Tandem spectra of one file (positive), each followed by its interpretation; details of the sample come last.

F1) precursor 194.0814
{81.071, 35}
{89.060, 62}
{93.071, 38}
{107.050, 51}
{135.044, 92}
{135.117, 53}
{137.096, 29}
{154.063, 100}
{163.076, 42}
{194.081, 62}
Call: Ion formula C10H12NO3+; adduct and structure open. RT 13.9 min.
Annotated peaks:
81.071 C6H9+
89.060 C4H9O2+
93.071 C7H9+
107.050 C7H7O+
135.044 C8H7O2+
154.063 C8H10O3+•
194.081 C10H12NO3+ precursor

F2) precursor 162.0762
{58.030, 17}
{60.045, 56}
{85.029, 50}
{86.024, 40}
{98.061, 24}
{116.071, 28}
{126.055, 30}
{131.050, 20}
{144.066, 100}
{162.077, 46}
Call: Ion formula C6H12NO4+; adduct and structure open. RT 14.0 min.
Candidates, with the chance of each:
11% 2-amino-3,4,5,6-tetrahydroxyhexanal, NC(C=O)C(O)C(O)C(O)CO as [M+H-H2O]+
5% Glucosamine, NC1C(O)OC(CO)C(O)C1O as [M+H-H2O]+
3% 3-amino-2,3-dideoxy-scyllo-inosose, NC1CC(=O)C(O)C(O)C1O as [M+H]+
81% other
Annotated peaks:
58.030 C2H4NO+
60.045 C2H6NO+
85.029 C4H5O2+
86.024 C3H4NO2+
98.061 C5H8NO+
116.071 C5H10NO2+
126.055 C6H8NO2+
144.066 C6H10NO3+
162.077 C6H12NO4+ precursor

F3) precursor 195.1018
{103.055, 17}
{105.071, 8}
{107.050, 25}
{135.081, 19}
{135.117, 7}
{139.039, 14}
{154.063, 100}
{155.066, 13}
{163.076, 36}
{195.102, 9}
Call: C11H14O3, [M+H]+: 4-Allyl-2,6-dimethoxyphenol or an isomer (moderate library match). C=CCc1cc(OC)c(O)c(OC)c1. (Benzenoids > Phenols). RT 14.0 min.
Annotated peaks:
103.055 C8H7+
105.071 C8H9+
107.050 C7H7O+
135.081 C9H11O+
139.039 C7H7O3+
154.063 C8H10O3+•
163.076 C10H11O2+
195.102 C11H15O3+ precursor

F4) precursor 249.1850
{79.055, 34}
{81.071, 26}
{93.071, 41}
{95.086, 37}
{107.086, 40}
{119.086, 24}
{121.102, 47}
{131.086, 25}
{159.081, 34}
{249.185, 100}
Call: Ion formula C16H25O2+; adduct and structure open. RT 14.0 min.
Annotated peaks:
79.055 C6H7+
81.071 C6H9+
93.071 C7H9+
95.086 C7H11+
107.086 C8H11+
119.086 C9H11+
121.102 C9H13+
131.086 C10H11+
249.185 C16H25O2+ precursor

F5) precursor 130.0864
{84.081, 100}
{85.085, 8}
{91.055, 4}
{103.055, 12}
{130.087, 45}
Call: Likely formula C6H11NO2 ([M+H]+, ion C6H12NO2+). RT 14.1 min.
Annotated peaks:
84.081 C5H10N+
130.087 C6H12NO2+ precursor

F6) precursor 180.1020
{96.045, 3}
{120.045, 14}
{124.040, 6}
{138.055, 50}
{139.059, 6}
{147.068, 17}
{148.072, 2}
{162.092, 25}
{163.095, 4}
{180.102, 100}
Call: Likely formula C10H13NO2 ([M+H]+, ion C10H14NO2+). RT 14.1 min.
Annotated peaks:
96.045 C5H6NO+
120.045 C7H6NO+
124.040 C6H6NO2+
138.055 C7H8NO2+
147.068 C9H9NO+•
162.092 C10H12NO+
180.102 C10H14NO2+ precursor

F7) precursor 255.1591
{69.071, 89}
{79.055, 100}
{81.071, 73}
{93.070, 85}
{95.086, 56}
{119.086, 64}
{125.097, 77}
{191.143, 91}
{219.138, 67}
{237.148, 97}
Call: Ion formula C14H23O4+; adduct and structure open. RT 14.1 min.
Annotated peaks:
69.071 C5H9+
79.055 C6H7+
81.071 C6H9+
93.070 C7H9+
95.086 C7H11+
119.086 C9H11+
125.097 C8H13O+
191.143 C13H19O+
219.138 C14H19O2+

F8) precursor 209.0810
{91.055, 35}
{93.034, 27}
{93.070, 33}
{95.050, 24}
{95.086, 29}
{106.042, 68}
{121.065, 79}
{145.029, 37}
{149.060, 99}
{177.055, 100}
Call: Ion formula C11H13O4+; adduct and structure open. RT 14.1 min.
Annotated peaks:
91.055 C7H7+
93.034 C6H5O+
93.070 C7H9+
95.050 C6H7O+
95.086 C7H11+
106.042 C7H6O+•
121.065 C8H9O+
145.029 C9H5O2+
149.060 C9H9O2+
177.055 C10H9O3+

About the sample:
Species: Cyrtopodium glutiniferum
MS platform: Q Exactive Plus
Preparation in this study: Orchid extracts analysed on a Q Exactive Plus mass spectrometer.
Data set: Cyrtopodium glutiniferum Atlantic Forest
